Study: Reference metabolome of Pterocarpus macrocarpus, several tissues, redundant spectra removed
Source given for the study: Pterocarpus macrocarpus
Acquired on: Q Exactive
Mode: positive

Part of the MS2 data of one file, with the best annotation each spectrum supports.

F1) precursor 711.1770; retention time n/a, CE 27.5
147.0441   1000 <C9H7O2+>,
127.0392   915 <C6H7O3+>,
119.0495   242 <C8H7O+>,
91.0548   109 <C7H7+>,
109.0288   51 <C6H5O2+>,
279.0504   33,
99.0446   26,
81.0343   21
Best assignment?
Ion formula probably C31H35O19+.

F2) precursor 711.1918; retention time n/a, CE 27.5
255.0653   1000 <C15H11O4+>,
463.1388   766 <C26H23O8+>,
283.0602   450 <C16H11O5+>,
285.0760   211 <C16H13O5+>,
445.1285   202 <C26H21O7+>,
711.1923   185 <C35H35O16+ (precursor)>,
284.0675   184,
85.0291   106 <C4H5O2+>,
69.0343   101 <C4H5O+>,
127.0392   90 <C6H7O3+>,
163.0755   87 <C10H11O2+>,
171.0805   83 <C12H11O+>,
625.1917   79 <C32H33O13+>,
81.0342   77 <C5H5O+>,
109.0288   75 <C6H5O2+>,
97.0290   72 <C5H5O2+>,
131.0494   70 <C9H7O+>,
161.0599   58 <C10H9O2+>,
667.2006   50,
433.1276   49,
147.0444   48 <C9H7O2+>,
105.0702   44 <C8H9+>,
146.0361   39,
256.0696   35,
209.0596   33,
240.0777   32,
119.0496   30,
123.0079   30,
137.0600   29,
91.0549   27,
99.0446   27,
133.0650   27,
464.1424   27,
73.0291   25,
103.0548   24,
162.0674   24
Best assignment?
Ion C35H35O16+, likely [M+H]+ of C35H34O16; structure open.

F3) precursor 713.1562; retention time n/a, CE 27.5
303.0500   1000 <C15H11O7+>,
465.1031   107 <C21H21O12+>,
85.0291   103 <C4H5O2+>,
72.0816   86,
127.0392   76 <C6H7O3+>,
81.0342   64 <C5H5O+>,
109.0288   57 <C6H5O2+>,
69.0343   54 <C4H5O+>,
70.0660   43,
97.0291   42 <C5H5O2+>,
695.3602   35,
87.0083   34,
229.0497   32,
257.0446   30,
137.0235   29,
153.0182   29,
159.0291   28,
145.0497   27,
304.0533   25,
99.0446   23,
533.3057   22,
371.2551   21,
105.0188   20
Best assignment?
Ion C30H33O20+, likely [M+H]+ of C30H32O20; structure open.
Ranked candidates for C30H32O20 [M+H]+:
  O=C(O)CC(=O)OCC1OC(Oc2c(-c3ccc(OC4OC(CO)C(O)C(O)C4O)c(O)c3)oc3cc(O)cc(O)c3c2=O)C(O)C(O)C1O, p=0.13
  O=C(O)CC(=O)OCC1OC(OCC2OC(Oc3c(-c4ccc(O)c(O)c4)oc4cc(O)cc(O)c4c3=O)C(O)C(O)C2O)C(O)C(O)C1O (in silico), p=0.11
  O=C(O)CC(=O)OCC1OC(Oc2c(-c3ccc(O)c(OC4OC(CO)C(O)C(O)C4O)c3)oc3cc(O)cc(O)c3c2=O)C(O)C(O)C1O (in silico), p=0.03
  not listed, p=0.73

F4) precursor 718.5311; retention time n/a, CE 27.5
89.0604   1000 <C4H9O2+>,
133.0861   744 <C6H13O3+>,
57.0708   546 <C4H9+>,
85.1019   495 <C6H13+>,
71.0863   493 <C5H11+>,
177.1124   281 <C8H17O4+>,
87.0448   160 <C4H7O2+>,
59.0500   124 <C3H7O+>,
103.0760   74 <C5H11O2+>,
221.1381   64 <C10H21O5+>,
131.0705   61 <C6H11O3+>,
503.3070   59 <C22H47O12+>,
199.2060   57 <C13H27O+>,
175.0968   52 <C8H15O4+>,
243.2319   51 <C15H31O2+>,
73.0657   50 <C4H9O+>,
99.1174   47 <C7H15+>,
141.1637   46 <C10H21+>,
117.0914   44 <C6H13O2+>,
718.5361   38 <C35H76NO13+ (precursor)>,
55.0550   25,
107.0707   25,
161.1175   25,
283.1752   24,
83.0862   23,
130.0866   22,
265.1640   20
Identity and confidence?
Ion C35H76NO13+, likely [M+NH4]+ of C35H72O13; structure open.
Ranked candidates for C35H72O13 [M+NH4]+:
  CCCCCCCCCCCOCCOCCOCCOCCOCCOCCOCCOCCOCCOCCOCCOCCO, p=0.48
  not listed, p=0.52

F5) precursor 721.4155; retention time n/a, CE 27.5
107.0860   1000 <C8H11+>,
119.0859   999 <C9H11+>,
437.3420   930 <C30H45O2+>,
201.1640   886 <C15H21+>,
165.1277   825 <C11H17O+>,
85.0291   760 <C4H5O2+>,
147.1170   690 <C11H15+>,
81.0706   664 <C6H9+>,
109.1016   640 <C8H13+>,
133.1014   633 <C10H13+>,
159.1170   584 <C12H15+>,
95.0861   566 <C7H11+>,
105.0704   562 <C8H9+>,
145.1013   487 <C11H13+>,
419.3313   486 <C30H43O+>,
69.0343   481 <C4H5O+>,
93.0705   466 <C7H9+>,
127.0393   422 <C6H7O3+>,
111.0809   418 <C7H11O+>,
81.0342   398 <C5H5O+>,
455.3521   393 <C30H47O3+>,
121.1015   383 <C9H13+>,
199.1485   368 <C15H19+>,
69.0708   335 <C5H9+>,
67.0551   332 <C5H7+>,
79.0550   331 <C6H7+>,
97.0290   298 <C5H5O2+>,
87.0083   283 <C3H3O3+>,
249.1854   280 <C16H25O2+>,
91.0548   269 <C7H7+>,
109.0289   260 <C6H5O2+>,
137.0962   259 <C9H13O+>,
267.2107   253 <C20H27+>,
109.0652   251 <C7H9O+>,
139.0757   241 <C8H11O2+>,
175.1482   240 <C13H19+>
Which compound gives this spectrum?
Ion C39H61O12+, likely [M+H]+ of C39H60O12; structure open.

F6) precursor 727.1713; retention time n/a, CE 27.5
127.0393   1000 <C6H7O3+>,
163.0391   951 <C9H7O3+>,
135.0443   178 <C8H7O2+>,
145.0285   117 <C9H5O2+>,
117.0339   81 <C8H5O+>,
89.0392   75 <C7H5+>,
109.0289   60 <C6H5O2+>,
99.0446   27,
295.0447   25,
81.0342   23,
97.0290   23,
85.0291   21
What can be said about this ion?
Level 4: C31H34O20 | [M+H]+.

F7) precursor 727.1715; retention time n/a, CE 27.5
127.0392   1000 <C6H7O3+>,
163.0391   951 <C9H7O3+>,
135.0442   172 <C8H7O2+>,
145.0285   117 <C9H5O2+>,
117.0338   88 <C8H5O+>,
89.0392   75 <C7H5+>,
109.0288   61 <C6H5O2+>,
295.0449   30,
99.0446   28,
81.0341   22,
107.0496   21
What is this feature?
Best formula C31H34O20 as [M+H]+; not identified further.

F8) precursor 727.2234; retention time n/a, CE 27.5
137.0599   1000 <C8H9O2+>,
153.0548   816 <C8H9O3+>,
479.1703   722 <C27H27O8+>,
285.1121   639 <C17H17O4+>,
299.0916   549 <C17H15O5+>,
161.0599   478 <C10H9O2+>,
123.0444   441 <C7H7O2+>,
449.1599   386 <C26H25O7+>,
164.0470   231 <C9H8O3+•>,
133.0650   202 <C9H9O+>,
147.0442   194 <C9H7O2+>,
149.0235   187 <C8H5O3+>,
131.0493   183 <C9H7O+>,
149.0600   182 <C9H9O2+>,
283.0969   179 <C17H15O4+>,
162.0677   167 <C10H10O2+•>,
91.0549   157 <C7H7+>,
105.0704   150 <C8H9+>,
68.9980   146 <C3HO2+>,
267.0655   133 <C16H11O4+>,
79.0551   131 <C6H7+>,
165.0550   124 <C9H9O3+>,
301.1068   124,
297.1124   121 <C18H17O4+>,
239.0701   116 <C15H11O3+>,
461.1603   112 <C27H25O7+>,
253.0861   105 <C16H13O3+>,
163.0756   104 <C10H11O2+>,
271.0965   99 <C16H15O4+>,
211.0752   98 <C14H11O2+>,
133.0286   94 <C8H5O2+>,
103.0545   93 <C8H7+>,
135.0440   91 <C8H7O2+>,
81.0707   89 <C6H9+>,
183.0807   82 <C13H11O+>,
119.0496   81 <C8H7O+>
Annotation?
Ion formula probably C36H39O16+.
